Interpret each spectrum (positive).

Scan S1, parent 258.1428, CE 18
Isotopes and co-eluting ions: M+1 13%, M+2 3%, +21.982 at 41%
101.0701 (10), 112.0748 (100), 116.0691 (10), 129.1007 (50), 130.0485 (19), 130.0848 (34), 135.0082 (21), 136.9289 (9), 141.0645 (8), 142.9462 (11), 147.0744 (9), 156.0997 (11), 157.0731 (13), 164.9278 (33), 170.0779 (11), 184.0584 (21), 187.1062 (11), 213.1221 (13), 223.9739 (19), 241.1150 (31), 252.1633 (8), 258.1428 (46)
Likely formula C11H19N3O4 ([M+H]+, ion C11H20N3O4+). Class: Carboxylic acids and derivatives. RT = 701 s.
Peak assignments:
- m/z 258.1428 C11H20N3O4+ precursor
- m/z 241.1150 C11H17N2O4+ (loss of NH3)
- m/z 213.1221 C10H17N2O3+ (loss of CH3NO)
- m/z 187.1062 C8H15N2O3+ (loss of C3H5NO)
- m/z 184.0584 C8H10NO4+ (loss of C3H10N2)
- m/z 156.0997 C8H14NO2+ (loss of C3H6N2O2)
- m/z 147.0744 C5H11N2O3+ (loss of C6H9NO)
- m/z 141.0645 C6H9N2O2+ (loss of C5H11NO2)
- m/z 130.0848 C6H12NO2+ (loss of C5H8N2O2)
- m/z 130.0485 C5H8NO3+ (loss of C6H12N2O)
- m/z 129.1007 C6H13N2O+ (loss of C5H7NO3)
- m/z 116.0691 C5H10NO2+ (loss of C6H10N2O2)
- m/z 112.0748 C6H10NO+ (loss of C5H10N2O3)
- m/z 101.0701 C4H9N2O+ (loss of C7H11NO3)

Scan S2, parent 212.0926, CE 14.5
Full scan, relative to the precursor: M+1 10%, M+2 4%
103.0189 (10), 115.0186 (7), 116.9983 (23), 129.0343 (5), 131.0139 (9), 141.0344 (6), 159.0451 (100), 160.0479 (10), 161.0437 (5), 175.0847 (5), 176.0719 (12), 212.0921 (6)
Not annotated. RT = 622 s

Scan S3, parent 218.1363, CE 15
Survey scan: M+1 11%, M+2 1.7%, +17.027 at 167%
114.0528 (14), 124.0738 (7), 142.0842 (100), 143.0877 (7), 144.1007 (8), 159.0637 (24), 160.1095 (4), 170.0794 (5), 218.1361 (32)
The ion is C10H20NO4+. RT = 349 s.
Peak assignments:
- m/z 218.1361 C10H20NO4+ precursor
- m/z 170.0794 C8H12NO3+ (loss of C2H8O)
- m/z 159.0637 C7H11O4+ (loss of C3H9N)
- m/z 144.1007 C7H14NO2+ (loss of C3H6O2)
- m/z 142.0842 C7H12NO2+ (loss of C3H8O2)
- m/z 124.0738 C7H10NO+ (loss of C3H10O3)

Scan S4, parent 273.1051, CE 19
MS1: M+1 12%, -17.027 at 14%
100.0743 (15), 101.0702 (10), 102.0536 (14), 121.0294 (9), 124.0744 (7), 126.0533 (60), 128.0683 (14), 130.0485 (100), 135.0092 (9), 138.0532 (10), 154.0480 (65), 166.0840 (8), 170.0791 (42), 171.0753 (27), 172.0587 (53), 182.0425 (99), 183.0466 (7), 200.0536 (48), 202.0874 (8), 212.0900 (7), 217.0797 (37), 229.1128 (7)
The ion is C11H17N2O6+. May be an in-source fragment. RT = 760 s.
Peak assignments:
- m/z 217.0797 C8H13N2O5+ (loss of C3H4O)
- m/z 212.0900 C10H14NO4+ (loss of CH3NO2)
- m/z 200.0536 C8H10NO5+ (loss of C3H7NO)
- m/z 182.0425 C8H8NO4+ (loss of C3H9NO2)
- m/z 172.0587 C7H10NO4+ (loss of C4H7NO2)
- m/z 171.0753 C7H11N2O3+ (loss of C4H6O3)
- m/z 170.0791 C8H12NO3+ (loss of C3H5NO3)
- m/z 166.0840 C9H12NO2+ (loss of C2H5NO4)
- m/z 154.0480 C7H8NO3+ (loss of C4H9NO3)
- m/z 138.0532 C7H8NO2+ (loss of C4H9NO4)
- m/z 130.0485 C5H8NO3+ (loss of C6H9NO3)
- m/z 126.0533 C6H8NO2+ (loss of C5H9NO4)
- m/z 124.0744 C7H10NO+ (loss of C4H7NO5)
- m/z 102.0536 C4H8NO2+ (loss of C7H9NO4)
- m/z 101.0702 C4H9N2O+ (loss of C7H8O5)
- m/z 100.0743 C5H10NO+ (loss of C6H7NO5)

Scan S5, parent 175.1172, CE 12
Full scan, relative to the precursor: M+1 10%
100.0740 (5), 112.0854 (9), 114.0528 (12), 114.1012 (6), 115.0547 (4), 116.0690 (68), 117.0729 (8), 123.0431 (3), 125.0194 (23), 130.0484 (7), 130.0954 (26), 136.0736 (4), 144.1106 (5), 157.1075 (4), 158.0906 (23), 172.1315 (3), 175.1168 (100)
Likely formula C6H14N4O2 ([M+H]+, ion C6H15N4O2+). Class: Carboxylic acids and derivatives. RT = 417 s.
Chance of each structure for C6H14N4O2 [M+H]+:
- Arginine, NC(N)=NCCCC(N)C(=O)O, p=0.19
- something else, p=0.81
Peak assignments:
- m/z 175.1168 C6H15N4O2+ precursor
- m/z 158.0906 C6H12N3O2+ (loss of NH3)
- m/z 157.1075 C6H13N4O+ (loss of H2O)
- m/z 116.0690 C5H10NO2+ (loss of CH5N3)
- m/z 114.1012 C5H12N3+ (loss of CH3NO2)
- m/z 112.0854 C5H10N3+ (loss of CH5NO2)
- m/z 100.0740 C5H10NO+ (loss of CH5N3O)

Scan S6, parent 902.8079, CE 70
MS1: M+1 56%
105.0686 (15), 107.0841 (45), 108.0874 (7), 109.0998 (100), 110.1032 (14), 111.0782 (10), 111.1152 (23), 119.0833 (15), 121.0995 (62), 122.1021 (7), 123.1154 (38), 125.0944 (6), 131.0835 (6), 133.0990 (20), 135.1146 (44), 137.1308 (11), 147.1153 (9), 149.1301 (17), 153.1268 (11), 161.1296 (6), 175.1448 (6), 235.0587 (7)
Ion formula probably C57H108NO6+. RT = 1062 s.
Peak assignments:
- m/z 235.0587 C12H11O5+
- m/z 153.1268 C10H17O+
- m/z 147.1153 C11H15+
- m/z 137.1308 C10H17+
- m/z 131.0835 C10H11+
- m/z 125.0944 C8H13O+
- m/z 123.1154 C9H15+
- m/z 121.0995 C9H13+
- m/z 111.1152 C8H15+
- m/z 109.0998 C8H13+
- m/z 107.0841 C8H11+
- m/z 105.0686 C8H9+

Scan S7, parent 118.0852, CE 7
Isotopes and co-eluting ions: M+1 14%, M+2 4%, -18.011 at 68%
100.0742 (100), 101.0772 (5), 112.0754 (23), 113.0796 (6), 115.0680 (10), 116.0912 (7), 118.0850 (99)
The ion is C5H12NO2+. RT = 245 s.
Peak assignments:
- m/z 118.0850 C5H12NO2+ precursor
- m/z 100.0742 C5H10NO+ (loss of H2O)

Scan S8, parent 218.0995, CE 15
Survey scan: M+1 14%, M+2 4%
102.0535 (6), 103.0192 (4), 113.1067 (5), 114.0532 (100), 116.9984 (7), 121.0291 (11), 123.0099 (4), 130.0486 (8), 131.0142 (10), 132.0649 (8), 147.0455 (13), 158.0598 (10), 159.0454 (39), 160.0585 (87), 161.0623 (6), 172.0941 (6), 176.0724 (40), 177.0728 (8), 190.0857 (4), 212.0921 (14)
Likely formula C9H15NO5 ([M+H]+, ion C9H16NO5+). Class: Carboxylic acids and derivatives. RT = 706 s.
Chance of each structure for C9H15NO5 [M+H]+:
- CC(=O)CC(C)NC(CC(=O)O)C(=O)O, p=0.18
- something else, p=0.82
Peak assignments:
- m/z 160.0585 C6H10NO4+ (loss of C3H6O)
- m/z 132.0649 C5H10NO3+ (loss of C4H6O2)
- m/z 130.0486 C5H8NO3+ (loss of C4H8O2)
- m/z 114.0532 C5H8NO2+ (loss of C4H8O3)
- m/z 102.0535 C4H8NO2+ (loss of C5H8O3)

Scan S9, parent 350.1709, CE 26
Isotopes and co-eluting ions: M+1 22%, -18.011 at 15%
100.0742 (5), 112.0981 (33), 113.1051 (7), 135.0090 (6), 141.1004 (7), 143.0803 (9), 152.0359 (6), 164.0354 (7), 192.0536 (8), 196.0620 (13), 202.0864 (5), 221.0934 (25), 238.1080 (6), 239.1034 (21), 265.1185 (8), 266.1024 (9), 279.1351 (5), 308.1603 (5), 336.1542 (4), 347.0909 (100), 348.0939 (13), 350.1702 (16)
No confident match or formula. RT = 814 s

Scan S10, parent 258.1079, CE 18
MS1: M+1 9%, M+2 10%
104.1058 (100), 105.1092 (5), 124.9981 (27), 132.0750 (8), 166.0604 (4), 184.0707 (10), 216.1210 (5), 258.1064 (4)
The ion is C8H21NO6P+. Class: Glycerophospholipids. RT = 442 s.
Peak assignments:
- m/z 258.1064 C8H21NO6P+ precursor
- m/z 184.0707 C5H15NO4P+ (loss of C3H6O2)
- m/z 166.0604 C5H13NO3P+ (loss of C3H8O3)
- m/z 124.9981 C2H6O4P+ (loss of C6H15NO2)
- m/z 104.1058 C5H14NO+ (loss of C3H7O5P)

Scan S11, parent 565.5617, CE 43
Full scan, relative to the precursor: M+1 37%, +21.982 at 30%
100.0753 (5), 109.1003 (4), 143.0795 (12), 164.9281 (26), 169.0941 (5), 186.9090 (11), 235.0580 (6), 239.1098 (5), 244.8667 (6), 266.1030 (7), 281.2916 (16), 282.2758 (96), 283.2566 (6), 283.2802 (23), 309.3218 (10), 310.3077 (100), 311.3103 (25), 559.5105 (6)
Likely formula C36H72N2O2 ([M+H]+, ion C36H73N2O2+). RT = 1051 s.
Chance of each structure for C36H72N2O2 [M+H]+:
- N-[2-(hexadecanoylamino)ethyl]octadecanamide, CCCCCCCCCCCCCCCCCC(=O)NCCNC(=O)CCCCCCCCCCCCCCC, p=0.23
- something else, p=0.77
Peak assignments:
- m/z 310.3077 C20H40NO+
- m/z 282.2758 C18H36NO+
- m/z 281.2916 C18H37N2+
- m/z 143.0795 C6H11N2O2+
- m/z 109.1003 C8H13+
- m/z 100.0753 C5H10NO+

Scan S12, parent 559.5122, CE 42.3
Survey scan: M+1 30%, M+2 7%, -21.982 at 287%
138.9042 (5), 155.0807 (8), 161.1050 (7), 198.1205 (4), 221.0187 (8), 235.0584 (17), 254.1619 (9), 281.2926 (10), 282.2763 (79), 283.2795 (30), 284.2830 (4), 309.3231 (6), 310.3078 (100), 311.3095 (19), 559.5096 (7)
Likely formula C34H68N2O2 ([M+Na]+, ion C34H68N2NaO2+). This ion alone may not settle the call. RT = 1154 s.
Peak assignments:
- m/z 559.5096 C34H68N2NaO2+ precursor
- m/z 310.3078 C20H40NO+
- m/z 309.3231 C20H41N2+
- m/z 282.2763 C18H36NO+
- m/z 281.2926 C18H37N2+

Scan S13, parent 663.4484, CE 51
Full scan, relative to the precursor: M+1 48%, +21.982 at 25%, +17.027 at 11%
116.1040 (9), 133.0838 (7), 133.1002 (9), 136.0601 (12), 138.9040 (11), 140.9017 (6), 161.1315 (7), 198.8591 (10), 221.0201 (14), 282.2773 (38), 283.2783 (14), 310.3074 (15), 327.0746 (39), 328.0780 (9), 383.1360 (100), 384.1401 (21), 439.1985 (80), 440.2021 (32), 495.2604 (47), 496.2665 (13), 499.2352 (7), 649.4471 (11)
The ion is C42H64O4P+. Class: Organic phosphoric acids and derivatives. RT = 1232 s.
Chance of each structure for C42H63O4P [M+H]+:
- Tris(2,4-di-tert-butylphenyl)phosphate, CC(C)(C)c1ccc(OP(=O)(Oc2ccc(C(C)(C)C)cc2C(C)(C)C)Oc2ccc(C(C)(C)C)cc2C(C)(C)C)c(C(C)(C)C)c1, p=0.14
- something else, p=0.86
Peak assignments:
- m/z 495.2604 C30H40O4P+ (loss of C12H24)
- m/z 439.1985 C26H32O4P+
- m/z 383.1360 C22H24O4P+
- m/z 327.0746 C18H16O4P+
- m/z 161.1315 C12H17+
- m/z 133.1002 C10H13+

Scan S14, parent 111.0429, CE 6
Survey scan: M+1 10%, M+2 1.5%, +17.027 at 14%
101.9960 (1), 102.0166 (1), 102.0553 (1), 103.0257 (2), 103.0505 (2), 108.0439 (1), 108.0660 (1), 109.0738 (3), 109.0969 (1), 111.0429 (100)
No confident match or formula. RT = 638 s

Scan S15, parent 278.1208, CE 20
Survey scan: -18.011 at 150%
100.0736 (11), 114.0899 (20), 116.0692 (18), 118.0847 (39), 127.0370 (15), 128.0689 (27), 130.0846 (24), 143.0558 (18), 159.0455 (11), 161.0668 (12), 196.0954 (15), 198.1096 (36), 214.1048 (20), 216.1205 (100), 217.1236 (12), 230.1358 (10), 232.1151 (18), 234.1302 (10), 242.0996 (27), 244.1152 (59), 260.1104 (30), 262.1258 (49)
Ion formula probably C11H20NO7+. This ion alone may not settle the call. RT = 432 s.
Peak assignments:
- m/z 260.1104 C11H18NO6+ (loss of H2O)
- m/z 242.0996 C11H16NO5+ (loss of 2 H2O)
- m/z 232.1151 C10H18NO5+ (loss of CH2O2)
- m/z 216.1205 C10H18NO4+ (loss of CH2O3)
- m/z 214.1048 C10H16NO4+ (loss of CH2O2 + H2O)
- m/z 196.0954 C10H14NO3+ (loss of CH6O4)
- m/z 130.0846 C6H12NO2+ (loss of C5H8O5)
- m/z 128.0689 C6H10NO2+ (loss of C5H10O5)
- m/z 127.0370 C6H7O3+ (loss of C5H13NO4)
- m/z 118.0847 C5H12NO2+ (loss of C6H8O5)
- m/z 116.0692 C5H10NO2+ (loss of C6H10O5)
- m/z 114.0899 C6H12NO+ (loss of C5H8O6)

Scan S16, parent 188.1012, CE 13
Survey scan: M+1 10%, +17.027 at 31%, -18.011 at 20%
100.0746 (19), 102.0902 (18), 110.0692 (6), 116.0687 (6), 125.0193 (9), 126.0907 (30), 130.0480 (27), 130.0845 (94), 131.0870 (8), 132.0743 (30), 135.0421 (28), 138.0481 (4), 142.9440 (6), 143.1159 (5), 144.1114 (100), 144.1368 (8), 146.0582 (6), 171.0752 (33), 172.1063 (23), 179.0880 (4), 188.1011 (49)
Ion formula probably C7H14N3O3+. RT = 422 s.
Peak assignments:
- m/z 188.1011 C7H14N3O3+ precursor
- m/z 171.0752 C7H11N2O3+ (loss of NH3)
- m/z 144.1114 C6H14N3O+ (loss of CO2)
- m/z 130.0845 C6H12NO2+ (loss of CH2N2O)
- m/z 130.0480 C5H8NO3+ (loss of C2H6N2)
- m/z 116.0687 C5H10NO2+ (loss of C2H4N2O)
- m/z 102.0902 C5H12NO+ (loss of C2H2N2O2)
- m/z 100.0746 C5H10NO+ (loss of C2H4N2O2)

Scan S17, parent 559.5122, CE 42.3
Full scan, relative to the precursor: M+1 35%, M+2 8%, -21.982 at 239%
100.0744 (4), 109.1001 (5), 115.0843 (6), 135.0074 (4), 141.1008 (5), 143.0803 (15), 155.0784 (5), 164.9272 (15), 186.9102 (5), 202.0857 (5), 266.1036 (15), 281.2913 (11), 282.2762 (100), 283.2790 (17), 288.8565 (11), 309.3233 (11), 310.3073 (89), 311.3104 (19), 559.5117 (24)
Likely formula C34H68N2O2 ([M+Na]+, ion C34H68N2NaO2+). This ion alone may not settle the call. RT = 1015 s.
Peak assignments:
- m/z 559.5117 C34H68N2NaO2+ precursor
- m/z 310.3073 C20H40NO+
- m/z 309.3233 C20H41N2+
- m/z 282.2762 C18H36NO+
- m/z 281.2913 C18H37N2+
- m/z 155.0784 C5H12N2NaO2+
- m/z 143.0803 C6H11N2O2+
- m/z 141.1008 C7H13N2O+
- m/z 109.1001 C8H13+
- m/z 100.0744 C5H10NO+

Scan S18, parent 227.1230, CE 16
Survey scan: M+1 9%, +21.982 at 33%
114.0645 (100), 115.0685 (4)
The ion is C8H15N6O2+. RT = 177 s.
Peak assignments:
- m/z 114.0645 C4H8N3O+ (loss of C4H7N3O)

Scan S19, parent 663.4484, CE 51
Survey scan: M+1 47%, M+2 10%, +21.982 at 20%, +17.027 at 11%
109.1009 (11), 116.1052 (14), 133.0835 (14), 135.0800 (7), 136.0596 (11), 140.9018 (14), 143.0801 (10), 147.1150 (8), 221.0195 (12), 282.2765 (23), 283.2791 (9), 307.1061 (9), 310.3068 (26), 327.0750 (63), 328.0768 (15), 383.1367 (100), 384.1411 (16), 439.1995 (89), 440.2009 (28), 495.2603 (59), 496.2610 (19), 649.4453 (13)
The ion is C42H64O4P+. Class: Organic phosphoric acids and derivatives. RT = 1252 s.
Chance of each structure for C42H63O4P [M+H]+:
- Tris(2,4-di-tert-butylphenyl)phosphate, CC(C)(C)c1ccc(OP(=O)(Oc2ccc(C(C)(C)C)cc2C(C)(C)C)Oc2ccc(C(C)(C)C)cc2C(C)(C)C)c(C(C)(C)C)c1, p=0.14
- something else, p=0.86
Peak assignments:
- m/z 495.2603 C30H40O4P+ (loss of C12H24)
- m/z 439.1995 C26H32O4P+
- m/z 383.1367 C22H24O4P+
- m/z 327.0750 C18H16O4P+
- m/z 307.1061 C16H20O4P+
- m/z 147.1150 C11H15+
- m/z 135.0800 C9H11O+
- m/z 109.1009 C8H13+

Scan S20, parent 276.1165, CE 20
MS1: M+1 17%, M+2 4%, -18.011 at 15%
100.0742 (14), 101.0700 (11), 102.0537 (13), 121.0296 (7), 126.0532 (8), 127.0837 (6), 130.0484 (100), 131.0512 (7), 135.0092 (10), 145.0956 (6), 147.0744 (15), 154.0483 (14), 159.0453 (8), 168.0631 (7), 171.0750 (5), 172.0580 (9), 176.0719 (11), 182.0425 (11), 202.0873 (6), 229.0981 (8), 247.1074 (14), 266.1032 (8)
The ion is C10H18N3O6+. Class: Carboxylic acids and derivatives. RT = 861 s.
Peak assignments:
- m/z 182.0425 C8H8NO4+ (loss of C2H10N2O2)
- m/z 171.0750 C7H11N2O3+ (loss of C3H7NO3)
- m/z 154.0483 C7H8NO3+ (loss of C3H10N2O3)
- m/z 147.0744 C5H11N2O3+ (loss of C5H7NO3)
- m/z 145.0956 C6H13N2O2+ (loss of C4H5NO4)
- m/z 130.0484 C5H8NO3+ (loss of C5H10N2O3)
- m/z 126.0532 C6H8NO2+ (loss of C4H10N2O4)
- m/z 102.0537 C4H8NO2+ (loss of C6H10N2O4)
- m/z 101.0700 C4H9N2O+ (loss of C6H9NO5)
- m/z 100.0742 C5H10NO+ (loss of C5H8N2O5)

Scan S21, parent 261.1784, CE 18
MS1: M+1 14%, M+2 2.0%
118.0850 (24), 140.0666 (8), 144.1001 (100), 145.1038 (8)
The ion is C12H25N2O4+. RT = 344 s.
Peak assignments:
- m/z 144.1001 C7H14NO2+ (loss of C5H11NO2)
- m/z 118.0850 C5H12NO2+ (loss of C7H13NO2)

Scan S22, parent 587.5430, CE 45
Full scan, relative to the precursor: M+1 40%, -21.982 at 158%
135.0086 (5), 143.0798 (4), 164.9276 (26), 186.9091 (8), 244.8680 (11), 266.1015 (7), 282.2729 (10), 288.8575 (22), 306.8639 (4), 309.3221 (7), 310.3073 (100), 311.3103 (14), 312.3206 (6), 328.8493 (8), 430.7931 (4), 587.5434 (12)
Likely formula C36H72N2O2 ([M+Na]+, ion C36H72N2NaO2+). This ion alone may not settle the call. RT = 1040 s.
Peak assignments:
- m/z 587.5434 C36H72N2NaO2+ precursor
- m/z 310.3073 C20H40NO+
- m/z 309.3221 C20H41N2+
- m/z 143.0798 C6H11N2O2+

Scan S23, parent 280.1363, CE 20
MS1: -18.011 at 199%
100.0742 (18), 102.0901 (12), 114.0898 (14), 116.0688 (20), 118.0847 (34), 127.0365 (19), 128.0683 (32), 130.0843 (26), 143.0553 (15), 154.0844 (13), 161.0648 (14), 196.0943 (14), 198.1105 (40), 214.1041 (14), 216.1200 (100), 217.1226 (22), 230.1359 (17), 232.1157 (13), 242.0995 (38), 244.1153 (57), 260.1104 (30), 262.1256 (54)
Likely formula C11H21NO7 ([M+H]+, ion C11H22NO7+). RT = 431 s.
Chance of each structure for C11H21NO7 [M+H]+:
- CC(C)C(NCC(=O)C(O)C(O)C(O)CO)C(=O)O, p=0.07
- N-(1-Deoxy-1-fructosyl)valine, CC(C)C(NCC1(O)OC(CO)C(O)C1O)C(=O)O, p=0.06
- N-(1-deoxy-fructopyranos-1-yl)-valine betaine, CC(C)C(NCC1(O)OCC(O)C(O)C1O)C(=O)O, p=0.04
- something else, p=0.83
Peak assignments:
- m/z 262.1256 C11H20NO6+ (loss of H2O)
- m/z 244.1153 C11H18NO5+ (loss of 2 H2O)
- m/z 232.1157 C10H18NO5+ (loss of CH4O2)
- m/z 216.1200 C10H18NO4+ (loss of CH2O2 + H2O)
- m/z 198.1105 C10H16NO3+ (loss of CH6O4)
- m/z 196.0943 C10H14NO3+ (loss of CH8O4)
- m/z 154.0844 C8H12NO2+ (loss of C3H10O5)
- m/z 130.0843 C6H12NO2+ (loss of C5H10O5)
- m/z 118.0847 C5H12NO2+ (loss of C6H10O5)
- m/z 116.0688 C5H10NO2+ (loss of C6H12O5)
- m/z 114.0898 C6H12NO+ (loss of C5H10O6)
- m/z 102.0901 C5H12NO+ (loss of C6H10O6)
- m/z 100.0742 C5H10NO+ (loss of C6H12O6)

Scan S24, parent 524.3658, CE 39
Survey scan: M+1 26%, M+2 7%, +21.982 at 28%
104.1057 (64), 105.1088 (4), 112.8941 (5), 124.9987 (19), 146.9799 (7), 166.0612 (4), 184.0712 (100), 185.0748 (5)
The ion is C26H55NO7P+. Class: Glycerophospholipids. RT = 278 s.
Peak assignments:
- m/z 184.0712 C5H15NO4P+
- m/z 166.0612 C5H13NO3P+
- m/z 124.9987 C2H6O4P+
- m/z 104.1057 C5H14NO+

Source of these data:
Source: Homo sapiens
Mass spectrometer: Agilent 6550 QTOF
Material: follicular fluid
Clinical group: unexplained infertility
Method: HILIC positive mode
This injection: sample source: Follicular fluid; fertility status: UI
Project: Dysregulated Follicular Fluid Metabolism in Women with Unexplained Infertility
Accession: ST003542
